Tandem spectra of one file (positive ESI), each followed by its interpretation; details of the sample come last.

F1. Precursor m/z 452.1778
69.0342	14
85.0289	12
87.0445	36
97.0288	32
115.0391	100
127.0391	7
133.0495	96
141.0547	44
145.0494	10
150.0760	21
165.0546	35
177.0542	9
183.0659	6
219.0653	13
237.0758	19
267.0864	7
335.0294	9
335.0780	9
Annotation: The ion is C18H30NO12+. (p = 1.00). Elutes at 1.9 min.
Peaks: 69.0342: C4H5O+; 85.0289: C4H5O2+; 87.0445: C4H7O2+; 97.0288: C5H5O2+; 115.0391: C5H7O3+; 127.0391: C6H7O3+; 133.0495: C5H9O4+; 141.0547: C7H9O3+; 145.0494: C6H9O4+; 150.0760: C5H12NO4+; 165.0546: C9H9O3+; 177.0542: C10H9O3+; 183.0659: C9H11O4+; 219.0653: C12H11O4+; 237.0758: C12H13O5+; 335.0780: C16H15O8+ loss of C2H15NO4

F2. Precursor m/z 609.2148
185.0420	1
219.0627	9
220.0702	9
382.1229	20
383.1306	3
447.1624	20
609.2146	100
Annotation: C27H38NaO14+; most likely C27H38O14 as [M+Na]+. No structure assigned. (p = 0.99). Elutes at 4.0 min.
Peaks: 185.0420: C6H10NaO5+; 219.0627: C10H12NaO4+; 220.0702: C10H13NaO4+•; 382.1229: C16H23NaO9+•; 383.1306: C16H24NaO9+; 447.1624: C21H28NaO9+ loss of C6H10O5; 609.2146: C27H38NaO14+ precursor
Ranked candidates for C27H38O14 [M+Na]+: COc1cc(C(O)C(CO)Oc2c(OC)cc(CCCO)cc2OC2OC(CO)C(O)C(O)C2O)cc(OC)c1O (in silico), p=0.08; COc1cc(C(C)O)cc(OC)c1OC(CO)C(O)c1cc(OC)c(OC2OC(CO)C(O)C(O)C2O)c(OC)c1 (in silico), p=0.06; other, p=0.86

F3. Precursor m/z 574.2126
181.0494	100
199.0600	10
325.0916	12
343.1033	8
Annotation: C25H36NO14+; most likely C25H32O14 as [M+NH4]+. No structure assigned. (p = 0.99). Elutes at 4.0 min.
Peaks: 181.0494: C9H9O4+; 199.0600: C9H11O5+; 325.0916: C15H17O8+; 343.1033: C15H19O9+

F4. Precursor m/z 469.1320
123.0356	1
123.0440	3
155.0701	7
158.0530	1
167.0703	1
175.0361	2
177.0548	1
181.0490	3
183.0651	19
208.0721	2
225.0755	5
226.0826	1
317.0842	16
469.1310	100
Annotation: C19H26NaO12+; most likely C19H26O12 as [M+Na]+. No structure assigned. (p = 0.97). Elutes at 4.1 min.
Peaks: 123.0440: C7H7O2+; 155.0701: C8H11O3+; 167.0703: C9H11O3+; 175.0361: C8H8NaO3+; 177.0548: C10H9O3+; 181.0490: C9H9O4+; 183.0651: C9H11O4+; 225.0755: C11H13O5+; 317.0842: C11H18NaO9+ loss of C8H8O3; 469.1310: C19H26NaO12+ precursor

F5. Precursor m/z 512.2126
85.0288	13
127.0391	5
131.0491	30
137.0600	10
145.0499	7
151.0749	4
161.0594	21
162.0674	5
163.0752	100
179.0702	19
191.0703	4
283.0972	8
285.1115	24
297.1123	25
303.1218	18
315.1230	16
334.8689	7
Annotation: C24H34NO11+; most likely C24H30O11 as [M+NH4]+. No structure assigned. (p = 0.99). Elutes at 4.3 min.
Peaks: 85.0288: C4H5O2+; 127.0391: C6H7O3+; 131.0491: C9H7O+; 137.0600: C8H9O2+; 145.0499: C6H9O4+; 151.0749: C9H11O2+; 161.0594: C10H9O2+; 163.0752: C10H11O2+; 179.0702: C10H11O3+; 191.0703: C11H11O3+; 285.1115: C17H17O4+; 303.1218: C17H19O5+; 315.1230: C18H19O5+ loss of C6H15NO6

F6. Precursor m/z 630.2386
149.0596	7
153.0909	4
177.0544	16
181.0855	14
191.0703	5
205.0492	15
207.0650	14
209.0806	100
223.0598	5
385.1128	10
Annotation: C28H40NO15+; most likely C28H36O15 as [M+NH4]+. No structure assigned. (p = 0.96). Elutes at 4.3 min.
Peaks: 149.0596: C9H9O2+; 153.0909: C9H13O2+; 177.0544: C10H9O3+; 181.0855: C10H13O3+; 191.0703: C11H11O3+; 205.0492: C11H9O4+; 207.0650: C11H11O4+; 209.0806: C11H13O4+; 223.0598: C11H11O5+; 385.1128: C17H21O10+

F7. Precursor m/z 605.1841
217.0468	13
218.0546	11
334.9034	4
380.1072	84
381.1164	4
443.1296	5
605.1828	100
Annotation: C27H34NaO14+; most likely C27H34O14 as [M+Na]+. No structure assigned. (p = 0.96). Elutes at 4.3 min.
Peaks: 217.0468: C10H10NaO4+; 218.0546: C10H11NaO4+•; 380.1072: C16H21NaO9+•; 443.1296: C21H24NaO9+ loss of C6H10O5; 605.1828: C27H34NaO14+ precursor
Ranked candidates for C27H34O14 [M+Na]+: COc1cc(C(=O)C(CO)Oc2c(OC)cc(C=CCO)cc2OC2OC(CO)C(O)C(O)C2O)cc(OC)c1O (in silico), p=0.11; COc1cc(C=CCO)cc2c1OC(CO)C(c1cc(OC)c(OC3OC(CO)C(O)C(O)C3O)c(OC)c1O)O2 (in silico), p=0.04; other, p=0.85

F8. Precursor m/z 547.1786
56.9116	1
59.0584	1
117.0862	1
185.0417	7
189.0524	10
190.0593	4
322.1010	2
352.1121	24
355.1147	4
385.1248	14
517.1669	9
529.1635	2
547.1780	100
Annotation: C25H32NaO12+; most likely C25H32O12 as [M+Na]+. No structure assigned. (p = 0.99). Elutes at 4.3 min.
Peaks: 185.0417: C6H10NaO5+; 189.0524: C9H10NaO3+; 190.0593: C9H11NaO3+•; 352.1121: C15H21NaO8+•; 355.1147: C18H20NaO6+ loss of C7H12O6; 385.1248: C19H22NaO7+ loss of C6H10O5; 517.1669: C24H30NaO11+ loss of CH2O; 547.1780: C25H32NaO12+ precursor
Ranked candidates for C25H32O12 [M+Na]+: COc1cc(C(=O)C(CO)Oc2ccc(CCCO)cc2OC2OC(CO)C(O)C(O)C2O)ccc1O (in silico), p=0.17; other, p=0.83

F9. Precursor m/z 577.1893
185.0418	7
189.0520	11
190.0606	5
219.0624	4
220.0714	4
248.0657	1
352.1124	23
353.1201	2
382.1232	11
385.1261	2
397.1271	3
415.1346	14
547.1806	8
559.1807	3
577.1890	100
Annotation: C26H34NaO13+; most likely C26H34O13 as [M+Na]+. No structure assigned. (p = 0.99). Elutes at 4.3 min.
Peaks: 185.0418: C6H10NaO5+; 189.0520: C9H10NaO3+; 190.0606: C9H11NaO3+•; 219.0624: C10H12NaO4+; 220.0714: C10H13NaO4+•; 352.1124: C15H21NaO8+•; 353.1201: C15H22NaO8+; 382.1232: C16H23NaO9+•; 385.1261: C19H22NaO7+ loss of C7H12O6; 397.1271: C20H22NaO7+ loss of C6H12O6; 415.1346: C20H24NaO8+ loss of C6H10O5; 547.1806: C25H32NaO12+ loss of CH2O; 559.1807: C26H32NaO12+ loss of H2O; 577.1890: C26H34NaO13+ precursor

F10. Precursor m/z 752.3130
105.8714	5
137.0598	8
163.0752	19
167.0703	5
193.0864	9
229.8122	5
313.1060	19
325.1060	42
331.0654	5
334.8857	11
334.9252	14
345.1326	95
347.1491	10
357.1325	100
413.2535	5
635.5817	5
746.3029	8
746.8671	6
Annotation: C36H50NO16+; most likely C36H46O16 as [M+NH4]+. No structure assigned. (p = 0.92). Elutes at 4.3 min.
Peaks: 137.0598: C8H9O2+; 163.0752: C10H11O2+; 167.0703: C9H11O3+; 193.0864: C11H13O3+; 313.1060: C18H17O5+; 325.1060: C19H17O5+; 331.0654: C13H15O10+; 345.1326: C19H21O6+; 347.1491: C19H23O6+; 357.1325: C20H21O6+; 413.2535: C22H37O7+

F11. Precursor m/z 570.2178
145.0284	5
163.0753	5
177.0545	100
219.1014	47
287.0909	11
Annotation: C26H36NO13+; most likely C26H32O13 as [M+NH4]+. No structure assigned. (p = 0.97). Elutes at 4.5 min.
Peaks: 145.0284: C9H5O2+; 163.0753: C10H11O2+; 177.0545: C10H9O3+; 219.1014: C13H15O3+; 287.0909: C16H15O5+
Ranked candidates for C26H32O13 [M+NH4]+: COc1cc(C=CC(=O)OCC2OC(OCC(O)C(O)c3ccc(O)c(OC)c3)C(O)C(O)C2O)ccc1O (in silico), p=0.06; COc1cc(C=CC(=O)OCC2OC(OC3OC=C(C(=O)O)C4CC(O)C(C)C34)C(O)C(O)C2O)ccc1O, p=0.05; COc1cc(C=CC(=O)OCC2OC(Oc3ccc(C(O)C(O)CO)cc3OC)C(O)C(O)C2O)ccc1O (in silico), p=0.04; other, p=0.85

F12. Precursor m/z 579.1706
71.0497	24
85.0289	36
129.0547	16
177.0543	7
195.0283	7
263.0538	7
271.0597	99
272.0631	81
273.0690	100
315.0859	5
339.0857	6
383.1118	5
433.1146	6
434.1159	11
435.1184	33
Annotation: C27H31O14+; most likely C27H30O14 as [M+H]+. No structure assigned. (p = 0.99). Elutes at 4.6 min.
Peaks: 71.0497: C4H7O+; 85.0289: C4H5O2+; 129.0547: C6H9O3+; 177.0543: C10H9O3+; 195.0283: C9H7O5+; 271.0597: C15H11O5+; 315.0859: C17H15O6+; 339.0857: C19H15O6+; 383.1118: C21H19O7+ loss of C6H12O7; 433.1146: C21H21O10+ loss of C6H10O4

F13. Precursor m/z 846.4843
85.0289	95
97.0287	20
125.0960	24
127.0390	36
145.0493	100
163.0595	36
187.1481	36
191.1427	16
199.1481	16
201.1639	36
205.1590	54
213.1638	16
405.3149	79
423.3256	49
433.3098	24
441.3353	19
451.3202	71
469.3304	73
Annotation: C42H72NO16+; most likely C42H68O16 as [M+NH4]+. No structure assigned. (p = 0.99). Elutes at 4.7 min.
Peaks: 85.0289: C4H5O2+; 97.0287: C5H5O2+; 125.0960: C8H13O+; 127.0390: C6H7O3+; 145.0493: C6H9O4+; 163.0595: C6H11O5+; 187.1481: C14H19+; 191.1427: C13H19O+; 199.1481: C15H19+; 201.1639: C15H21+; 205.1590: C14H21O+; 213.1638: C16H21+; 405.3149: C29H41O+; 423.3256: C29H43O2+; 433.3098: C30H41O2+; 441.3353: C29H45O3+; 451.3202: C30H43O3+; 469.3304: C30H45O4+

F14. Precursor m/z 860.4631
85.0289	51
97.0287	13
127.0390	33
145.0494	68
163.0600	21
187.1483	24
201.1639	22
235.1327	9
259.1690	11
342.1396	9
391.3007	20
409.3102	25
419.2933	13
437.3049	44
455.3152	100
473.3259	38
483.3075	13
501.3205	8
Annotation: C42H70NO17+; most likely C42H66O17 as [M+NH4]+. No structure assigned. (p = 1.00). Elutes at 4.7 min.
Peaks: 85.0289: C4H5O2+; 97.0287: C5H5O2+; 127.0390: C6H7O3+; 145.0494: C6H9O4+; 163.0600: C6H11O5+; 187.1483: C14H19+; 201.1639: C15H21+; 235.1327: C14H19O3+; 259.1690: C17H23O2+; 342.1396: C12H24NO10+; 391.3007: C28H39O+; 409.3102: C28H41O2+; 419.2933: C29H39O2+; 437.3049: C29H41O3+; 455.3152: C29H43O4+; 473.3259: C29H45O5+; 501.3205: C30H45O6+

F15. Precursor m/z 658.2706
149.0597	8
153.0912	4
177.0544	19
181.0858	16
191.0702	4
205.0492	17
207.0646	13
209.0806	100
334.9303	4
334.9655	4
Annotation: C30H44NO15+; most likely C30H40O15 as [M+NH4]+. No structure assigned. (p = 0.95). Elutes at 4.9 min.
Peaks: 149.0597: C9H9O2+; 153.0912: C9H13O2+; 177.0544: C10H9O3+; 181.0858: C10H13O3+; 191.0702: C11H11O3+; 205.0492: C11H9O4+; 207.0646: C11H11O4+; 209.0806: C11H13O4+

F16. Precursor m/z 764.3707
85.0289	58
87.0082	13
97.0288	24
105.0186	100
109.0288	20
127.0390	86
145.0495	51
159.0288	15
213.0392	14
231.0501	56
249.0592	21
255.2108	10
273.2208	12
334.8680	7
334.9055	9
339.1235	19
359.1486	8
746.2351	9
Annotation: C35H58NO17+; most likely C35H54O17 as [M+NH4]+. No structure assigned. (p = 0.98). Elutes at 4.9 min.
Peaks: 85.0289: C4H5O2+; 87.0082: C3H3O3+; 97.0288: C5H5O2+; 105.0186: C3H5O4+; 109.0288: C6H5O2+; 127.0390: C6H7O3+; 145.0495: C6H9O4+; 159.0288: C6H7O5+; 213.0392: C9H9O6+; 231.0501: C9H11O7+; 255.2108: C19H27+; 273.2208: C19H29O+; 339.1235: C20H19O5+; 359.1486: C20H23O6+

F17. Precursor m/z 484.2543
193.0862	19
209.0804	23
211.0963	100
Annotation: C24H38NO9+; most likely C24H34O9 as [M+NH4]+. No structure assigned. (p = 0.99). Elutes at 4.9 min.
Peaks: 193.0862: C11H13O3+; 209.0804: C11H13O4+; 211.0963: C11H15O4+

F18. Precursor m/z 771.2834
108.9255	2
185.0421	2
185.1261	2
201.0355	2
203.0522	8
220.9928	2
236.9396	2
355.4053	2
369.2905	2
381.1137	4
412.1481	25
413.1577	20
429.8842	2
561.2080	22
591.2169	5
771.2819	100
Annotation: C37H48NaO16+; most likely C37H48O16 as [M+Na]+. No structure assigned. (p = 0.97). Elutes at 4.9 min.
Peaks: 185.0421: C6H10NaO5+; 203.0522: C6H12NaO6+; 220.9928: C6H5O9+; 381.1137: C25H17O4+; 413.1577: C21H26NaO7+; 561.2080: C30H34NaO9+; 771.2819: C37H48NaO16+ precursor
Ranked candidates for C37H48O16 [M+Na]+: COc1cc(C(OC2OC(CO)C(O)C(O)C2O)C(CO)Oc2c(OC)cc(C3Oc4c(OC)cc(CCCO)cc4C3CO)cc2OC)ccc1O (in silico), p=0.11; COc1cc(C(O)C(COC2OC(CO)C(O)C(O)C2O)Oc2c(OC)cc(C3Oc4c(OC)cc(CCCO)cc4C3CO)cc2OC)ccc1O (in silico), p=0.04; COc1cc(CC2COC(c3cc(OC)c(OC(CO)C(OC4OC(CO)C(O)C(O)C4O)c4ccc(O)c(OC)c4)c(OC)c3)C2CO)ccc1O (in silico), p=0.03; other, p=0.82

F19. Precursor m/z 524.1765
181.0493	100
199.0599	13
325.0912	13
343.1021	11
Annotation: C24H30NO12+; most likely C24H26O12 as [M+NH4]+. No structure assigned. Likely class: Tannins. (p = 1.00). Elutes at 4.9 min.
Peaks: 181.0493: C9H9O4+; 199.0599: C9H11O5+; 325.0912: C15H17O8+ loss of C9H13NO4; 343.1021: C15H19O9+ loss of C9H11NO3
Ranked candidates for C24H26O12 [M+NH4]+: COc1cc(C(=O)OCC2OC(Oc3ccccc3C=CC(=O)O)C(O)C(O)C2O)cc(OC)c1O (in silico), p=0.13; other, p=0.87

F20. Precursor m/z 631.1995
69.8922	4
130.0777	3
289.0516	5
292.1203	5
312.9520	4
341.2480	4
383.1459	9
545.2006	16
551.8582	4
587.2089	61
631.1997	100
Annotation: C29H36NaO14+; most likely C29H36O14 as [M+Na]+. No structure assigned. (p = 0.96). Elutes at 5.0 min.
Peaks: 341.2480: C23H33O2+; 383.1459: C20H24NaO6+; 545.2006: C26H34NaO11+ loss of C3H2O3; 587.2089: C28H36NaO12+ loss of CO2; 631.1997: C29H36NaO14+ precursor

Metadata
Organism or sample type: Pycnanthemum tenuifolium
MS platform: Orbitrap Fusion
Material: stem
Setting: botanical garden, adult live plants
Dataset: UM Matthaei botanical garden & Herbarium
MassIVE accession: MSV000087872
